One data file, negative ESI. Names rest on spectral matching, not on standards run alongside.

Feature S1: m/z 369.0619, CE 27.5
87.0089 [7] (C3H3O3-);
97.0662 [7];
107.0504 [4] (C7H7O-);
112.0531 [4];
121.0297 [25] (C7H5O2-);
137.0246 [15] (C7H5O3-);
145.0296 [4] (C9H5O2-);
147.0452 [9] (C9H7O2-);
161.0246 [6] (C9H5O3-);
163.0403 [5] (C9H7O3-);
189.0193 [9];
193.0662 [7] (C14H9O-);
201.0558 [5] (C12H9O3-);
209.0614 [5] (C14H9O2-);
221.0609 [15] (C15H9O2-);
237.0564 [9] (C15H9O3-);
265.0509 [58] (C16H9O4-);
266.0578 [20] (C16H10O4-•);
293.0461 [8] (C17H9O5- (C2H4O3 lost));
309.0983 [5];
325.0720 [100] (C18H13O6- (CO2 lost));
326.0753 [10]
What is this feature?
C19H13O8-; most likely C19H14O8 as [M-H]-. No structure assigned.

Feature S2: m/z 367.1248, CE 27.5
57.0345 [89] (C3H5O-);
59.0139 [100] (C2H3O2-);
71.0138 [16] (C3H3O2-);
73.0294 [7] (C3H5O2-);
85.0294 [7] (C4H5O2-);
99.0453 [64] (C5H7O2-);
101.0246 [37] (C4H5O3-);
113.0245 [7] (C5H5O3-);
125.0246 [34] (C6H5O3-);
160.0407 [8];
161.0454 [22] (C6H9O5-);
223.0824 [50] (C8H15O7-);
265.0928 [9] (C10H17O8-);
367.1248 [5] (precursor)
Which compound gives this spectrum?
The ion is C14H23O11-. Likely class: Saccharolipids.

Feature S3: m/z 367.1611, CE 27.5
55.0189 [9] (C3H3O-);
57.0343 [5] (C3H5O-);
59.0139 [51] (C2H3O2-);
71.0139 [62] (C3H3O2-);
73.0295 [45] (C3H5O2-);
83.0140 [13] (C4H3O2-);
85.0296 [33] (C4H5O2-);
87.0087 [4] (C3H3O3-);
89.0246 [16] (C3H5O3-);
95.0138 [4] (C5H3O2-);
99.0089 [11] (C4H3O3-);
101.0246 [74] (C4H5O3-);
113.0246 [29] (C5H5O3-);
125.0250 [4] (C6H5O3-);
159.0300 [6] (C6H7O5-);
161.0458 [27] (C6H9O5-);
235.1188 [100] (C10H19O6-);
236.1232 [5];
367.1611 [77] (precursor)
Best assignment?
The ion is C15H27O10-.

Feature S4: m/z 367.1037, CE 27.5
59.0139 [13] (C2H3O2- acetate or sugar cross-ring ion);
67.0190 [6] (C4H3O-);
71.0139 [7] (C3H3O2-);
85.0295 [9] (C4H5O2-);
87.0089 [9] (C3H3O3-);
89.0245 [4];
93.0347 [32] (C6H5O-);
111.0453 [5] (C6H7O2-);
134.0376 [16] (C8H6O2-•);
173.0457 [22] (C7H9O5- from *C1CC(O)(C(=O)O)CC(O)C1O);
191.0563 [100] (C7H11O6- quinate);
193.0504 [7] (C10H9O4- from *OC(=O)C=Cc1ccc(O)c(OC)c1);
217.0869 [6];
261.1134 [6];
367.1035 [9] (precursor)
Best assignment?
C17H20O9, seen as [M-H]-. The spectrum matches 3-O-Feruloylquinic acid, COc1cc(C=CC(=O)OC2CC(O)(C(=O)O)CC(O)C2O)ccc1O (MSI level 2). (Organic oxygen compounds / Organooxygen compounds).

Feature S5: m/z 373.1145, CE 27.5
59.0138 [43] (C2H3O2-);
71.0139 [19] (C3H3O2-);
72.9932 [2] (C2HO3-);
73.0296 [3] (C3H5O2-);
83.0140 [2] (C4H3O2-);
85.0296 [6] (C4H5O2-);
87.0088 [4] (C3H3O3-);
89.0247 [17] (C3H5O3-);
94.0663 [3];
101.0245 [12] (C4H5O3-);
113.0245 [7] (C5H5O3-);
119.0351 [6] (C4H7O4-);
137.0245 [4] (C7H5O3-);
138.0324 [6] (C7H6O3-•);
139.0408 [5] (C7H7O3-);
151.0402 [3] (C8H7O3-);
152.0479 [2];
153.0558 [6] (C8H9O3-);
165.0198 [7] (C8H5O4-);
168.0669 [4];
177.0192 [3] (C9H5O4-);
178.0273 [25] (C9H6O4-•);
179.0341 [4];
180.0066 [23];
180.0427 [7] (C9H8O4-•);
181.0142 [8] (C8H5O5-);
182.0217 [3];
193.0507 [46] (C10H9O4-);
195.0300 [44] (C9H7O5-);
196.0377 [12] (C9H8O5-•);
197.0454 [4] (C9H9O5-);
211.0613 [15] (C10H11O5-);
225.0408 [3] (C10H9O6-);
330.1194 [2];
358.0903 [9] (C15H18O10-•);
373.1139 [100] (precursor)
What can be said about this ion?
C16H21O10-; most likely C16H22O10 as [M-H]-. No structure assigned.
Candidates for C16H22O10 [M-H]-, with the chance of each: 15% COc1cc(C(=O)COC2OC(CO)C(O)C(O)C2O)cc(OC)c1O (in silico) | 85% other

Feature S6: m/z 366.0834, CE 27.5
59.0139 [5] (C2H3O2-);
160.0406 [100] (C9H6NO2-);
161.0442 [5];
204.0305 [5] (C10H6NO4-);
366.0832 [16] (precursor)
Best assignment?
C16H16NO9-; most likely C16H17NO9 as [M-H]-. No structure assigned.
Candidates for C16H17NO9 [M-H]-, with the chance of each: 35% Xanthurenate-8-O-glucoside, O=C(O)c1cc(O)c2cccc(OC3OC(CO)C(O)C(O)C3O)c2n1 | 16% Zeanoside B, O=C(O)c1cc(=O)[nH]c2c(OC3OC(CO)C(O)C(O)C3O)cccc12 | 3% O=C(O)c1cc(OC2OC(CO)C(O)C(O)C2O)nc2c(O)cccc12 (in silico) | 46% other

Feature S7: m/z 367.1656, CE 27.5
59.0138 [3] (C2H3O2-);
75.0088 [3] (C2H3O3-);
92.0507 [43] (C6H6N-);
100.0770 [48] (C5H10NO-);
136.0406 [63] (C7H6NO2-);
137.0438 [3];
144.0456 [3] (C9H6NO-);
165.1290 [3] (C11H17O-);
204.1391 [6] (C13H18NO-);
222.0925 [49] (C15H12NO-);
223.0965 [3];
291.1972 [16];
293.2142 [3];
309.2068 [20];
313.1785 [3];
331.1892 [18];
367.1662 [100] (precursor)
Annotation?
C21H23N2O4-; most likely C21H24N2O4 as [M-H]-. No structure assigned. Likely class: Carboxylic acids and derivatives.

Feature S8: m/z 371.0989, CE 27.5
59.0139 [9] (C2H3O2-);
85.0295 [11] (C4H5O2-);
87.0089 [6] (C3H3O3-);
93.0346 [21] (C6H5O-);
111.0454 [4] (C6H7O2-);
135.0454 [29] (C8H7O2-);
173.0456 [41] (C7H9O5-);
191.0562 [100] (C7H11O6-);
192.0596 [4];
341.0875 [5] (C15H17O9- (CH2O lost));
371.0986 [25] (precursor)
Annotation?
C16H19O10-; most likely C16H20O10 as [M-H]-. No structure assigned. Likely class: Organooxygen compounds.
Candidates for C16H20O10 [M-H]-, with the chance of each: 25% O=C(CC(O)c1ccc(O)c(O)c1)OC1CC(O)(C(=O)O)CC(O)C1O | 3% O=C(O)C(Cc1ccc(O)c(O)c1)OC1CC(O)(C(=O)O)CC(O)C1O | 72% other

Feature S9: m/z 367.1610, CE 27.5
55.0188 [6] (C3H3O-);
59.0138 [42] (C2H3O2-);
71.0139 [49] (C3H3O2-);
73.0295 [32] (C3H5O2-);
83.0139 [10] (C4H3O2-);
85.0296 [27] (C4H5O2-);
89.0245 [11] (C3H5O3-);
99.0089 [10] (C4H3O3-);
101.0245 [69] (C4H5O3-);
113.0247 [22] (C5H5O3-);
159.0305 [5] (C6H7O5-);
161.0459 [19] (C6H9O5-);
235.1188 [100] (C10H19O6-);
367.1611 [66] (precursor)
Best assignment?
The ion is C15H27O10-.

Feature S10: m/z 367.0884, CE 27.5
57.0346 [45] (C3H5O-);
59.0139 [58] (C2H3O2-);
67.0189 [14] (C4H3O-);
71.0139 [13] (C3H3O2-);
73.0295 [7] (C3H5O2-);
83.0140 [7] (C4H3O2-);
85.0295 [9] (C4H5O2-);
87.0088 [7] (C3H3O3-);
89.0243 [7] (C3H5O3-);
99.0453 [45] (C5H7O2-);
101.0246 [20] (C4H5O3-);
108.9377 [5];
111.0089 [100] (C5H3O3-);
113.0244 [7] (C5H5O3-);
123.0451 [9] (C7H7O2-);
125.0245 [20] (C6H5O3-);
143.0230 [5];
143.0348 [42] (C6H7O4-);
150.0321 [4];
151.0398 [10] (C8H7O3-);
154.9988 [6];
160.0401 [5];
161.0449 [11] (C6H9O5-);
168.9994 [6] (C3H5O8-);
187.0405 [9] (C11H7O3-);
202.0640 [20] (C12H10O3-•);
202.9438 [8];
217.0872 [24];
223.0825 [24] (C8H15O7-);
261.0767 [13];
265.0925 [5] (C10H17O8-);
304.9621 [4]
Best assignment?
C13H19O12-; most likely C13H20O12 as [M-H]-. No structure assigned.

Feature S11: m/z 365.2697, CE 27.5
85.0659 [3] (C5H9O-);
95.8614 [1];
103.0529 [1];
150.8444 [1];
171.0465 [1];
181.1251 [1];
199.1339 [3] (C11H19O3-);
214.1831 [1];
223.8830 [1];
261.1833 [1];
279.1967 [23] (C17H27O3- (C5H10O lost));
327.9931 [1];
347.2590 [8] (C22H35O3- (H2O lost));
365.2697 [100] (precursor)
Which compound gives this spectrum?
C22H37O4-; most likely C22H38O4 as [M-H]-. No structure assigned.
Candidates for C22H38O4 [M-H]-, with the chance of each: 9% CCCCC(O)c1oc(CCCCCCCCCCC(=O)O)c(C)c1C (in silico) | 6% CC(C)=CCCC(C)(O)CCC1CCC(=O)C1CCCCCCC(=O)O | 85% other

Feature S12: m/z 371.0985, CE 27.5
57.0344 [4] (C3H5O-);
59.0138 [25] (C2H3O2-);
71.0138 [19] (C3H3O2-);
72.9932 [5] (C2HO3-);
75.0088 [18] (C2H3O3-);
85.0296 [21] (C4H5O2-);
87.0087 [6] (C3H3O3-);
95.0138 [5] (C5H3O2-);
99.0088 [11] (C4H3O3-);
113.0246 [23] (C5H5O3-);
121.0296 [100] (C7H5O2-);
231.0510 [7] (C9H11O7-);
249.0616 [71] (C9H13O8-);
371.0983 [48] (precursor)
Best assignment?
Level 2: 6-(3-benzoyloxy-2-hydroxypropoxy)-3,4,5-trihydroxyoxane-2-carboxylic acid | C16H20O10 | [M-H]- | C(=O)(O)C1OC(OCC(O)COC(=O)c2ccccc2)C(O)C(O)C1O Regioisomers cannot be ruled out by MS2. (Organooxygen compounds).

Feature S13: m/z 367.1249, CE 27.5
57.0345 [100] (C3H5O-);
59.0139 [97] (C2H3O2-);
71.0138 [21] (C3H3O2-);
73.0295 [7] (C3H5O2-);
85.0296 [8] (C4H5O2-);
99.0453 [69] (C5H7O2-);
101.0245 [40] (C4H5O3-);
113.0244 [7] (C5H5O3-);
125.0246 [28] (C6H5O3-);
160.0405 [15];
161.0447 [33];
223.0824 [45] (C8H15O7-);
265.0938 [10] (C10H17O8-);
367.1259 [6] (precursor)
What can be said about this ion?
C14H23O11-; most likely C14H24O11 as [M-H]-. No structure assigned. Likely class: Saccharolipids.
Candidates for C14H24O11 [M-H]-, with the chance of each: 12% CC(O)(CC(=O)O)CC(=O)OCC1OC(OCCO)C(O)C(O)C1O (in silico) | 88% other

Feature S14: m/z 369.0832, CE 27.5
59.0139 [15] (C2H3O2-);
61.9884 [10];
67.0189 [10] (C4H3O-);
71.0138 [16] (C3H3O2-);
72.9931 [26] (C2HO3-);
75.0088 [9] (C2H3O3-);
81.0346 [27] (C5H5O-);
85.0295 [39] (C4H5O2-);
87.0089 [19] (C3H3O3-);
89.0246 [7] (C3H5O3-);
93.0347 [62] (C6H5O-);
99.0088 [20] (C4H3O3-);
101.0244 [6] (C4H5O3-);
105.0348 [6] (C7H5O-);
109.0295 [7] (C6H5O2-);
111.0456 [11] (C6H7O2-);
113.0246 [8] (C5H5O3-);
117.0348 [6] (C8H5O-);
119.0506 [5] (C8H7O-);
123.0453 [6] (C7H7O2-);
125.0246 [68] (C6H5O3-);
129.0195 [22] (C5H5O4-);
133.0298 [74] (C8H5O2-);
143.0351 [11] (C6H7O4-);
145.0295 [14] (C9H5O2-);
147.0303 [13] (C5H7O5-);
161.0458 [7] (C6H9O5-);
173.0457 [53] (C7H9O5-);
177.0194 [12] (C9H5O4-);
191.0563 [86] (C7H11O6-);
195.0294 [15] (C9H7O5-);
205.0355 [77] (C7H9O7-);
215.0563 [10] (C9H11O6-);
223.0460 [100] (C7H11O8-);
351.0717 [15] (C16H15O9- (H2O lost));
369.0796 [12] (precursor)
Best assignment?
The ion is C16H17O10-.

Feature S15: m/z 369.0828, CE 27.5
59.0138 [23] (C2H3O2-);
61.9884 [20];
67.0189 [10] (C4H3O-);
71.0138 [19] (C3H3O2-);
72.9931 [29] (C2HO3-);
75.0088 [9] (C2H3O3-);
81.0347 [22] (C5H5O-);
85.0296 [40] (C4H5O2-);
87.0088 [22] (C3H3O3-);
89.0248 [6] (C3H5O3-);
93.0347 [73] (C6H5O-);
99.0088 [23] (C4H3O3-);
101.0245 [7] (C4H5O3-);
105.0347 [9] (C7H5O-);
109.0298 [6] (C6H5O2-);
111.0451 [10] (C6H7O2-);
113.0245 [8] (C5H5O3-);
123.0455 [6] (C7H7O2-);
125.0245 [67] (C6H5O3-);
129.0195 [25] (C5H5O4-);
133.0297 [73] (C8H5O2-);
135.0454 [5] (C8H7O2-);
143.0354 [10] (C6H7O4-);
145.0294 [12] (C9H5O2-);
147.0300 [13] (C5H7O5-);
161.0461 [6] (C6H9O5-);
173.0456 [53] (C7H9O5-);
177.0196 [15] (C9H5O4-);
191.0200 [8] (C6H7O7-);
191.0562 [79] (C7H11O6-);
195.0302 [15] (C9H7O5-);
205.0356 [77] (C7H9O7-);
215.0563 [8] (C9H11O6-);
223.0461 [100] (C7H11O8-);
351.0716 [16] (C16H15O9- (H2O lost));
369.0809 [9] (precursor)
Identity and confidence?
The ion is C16H17O10-.

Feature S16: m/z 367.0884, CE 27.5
57.0346 [45] (C3H5O-);
59.0139 [58] (C2H3O2-);
67.0189 [14] (C4H3O-);
71.0139 [13] (C3H3O2-);
73.0295 [7] (C3H5O2-);
83.0140 [7] (C4H3O2-);
85.0295 [9] (C4H5O2-);
87.0088 [7] (C3H3O3-);
89.0243 [7] (C3H5O3-);
99.0453 [45] (C5H7O2-);
101.0246 [20] (C4H5O3-);
108.9377 [5];
111.0089 [100] (C5H3O3-);
113.0244 [7] (C5H5O3-);
123.0451 [9] (C7H7O2-);
125.0245 [20] (C6H5O3-);
143.0230 [5];
143.0348 [42] (C6H7O4-);
150.0321 [4];
151.0398 [10] (C8H7O3-);
154.9988 [6];
160.0401 [5];
161.0449 [11] (C6H9O5-);
168.9994 [6] (C3H5O8-);
187.0405 [9] (C11H7O3-);
202.0640 [20] (C12H10O3-•);
202.9438 [8];
217.0872 [24];
223.0825 [24] (C8H15O7-);
261.0767 [13];
265.0925 [5] (C10H17O8-);
304.9621 [4]
Best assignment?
C13H19O12-; most likely C13H20O12 as [M-H]-. No structure assigned.

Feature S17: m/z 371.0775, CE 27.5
108.0219 [6];
109.0296 [18] (C6H5O2-);
146.0375 [16] (C9H6O2-•);
147.0454 [15] (C9H7O2-);
158.0374 [6];
159.0453 [18] (C10H7O2-);
175.0403 [14] (C10H7O3-);
239.0716 [4] (C15H11O3-);
267.0663 [10] (C16H11O4-);
268.0742 [78] (C16H12O4-•);
269.0774 [8];
283.0977 [100] (C17H15O4- (C2O4 lost));
284.1013 [10];
327.0876 [6] (C18H15O6- (CO2 lost))
Identity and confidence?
C19H15O8-; most likely C19H16O8 as [M-H]-. No structure assigned.

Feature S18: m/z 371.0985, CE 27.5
59.0139 [22] (C2H3O2-);
71.0138 [17] (C3H3O2-);
72.9932 [6] (C2HO3-);
75.0088 [19] (C2H3O3-);
85.0296 [25] (C4H5O2-);
87.0089 [9] (C3H3O3-);
95.0140 [6] (C5H3O2-);
99.0089 [12] (C4H3O3-);
113.0246 [31] (C5H5O3-);
121.0297 [100] (C7H5O2-);
122.0330 [4];
175.0250 [4] (C6H7O6-);
209.0663 [8];
249.0617 [26] (C9H13O8-);
371.0985 [59] (precursor)
What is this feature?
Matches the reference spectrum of 6-(3-benzoyloxy-2-hydroxypropoxy)-3,4,5-trihydroxyoxane-2-carboxylic acid. Formula C16H20O10, ion [M-H]-, structure O=C(OCC(O)COC1OC(C(=O)O)C(O)C(O)C1O)c1ccccc1. Regioisomers cannot be ruled out by MS2. Class: Organic oxygen compounds / Organooxygen compounds.

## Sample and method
Source given for the study: Aconitum carmichaelii
Acquired on: Q Exactive
Project: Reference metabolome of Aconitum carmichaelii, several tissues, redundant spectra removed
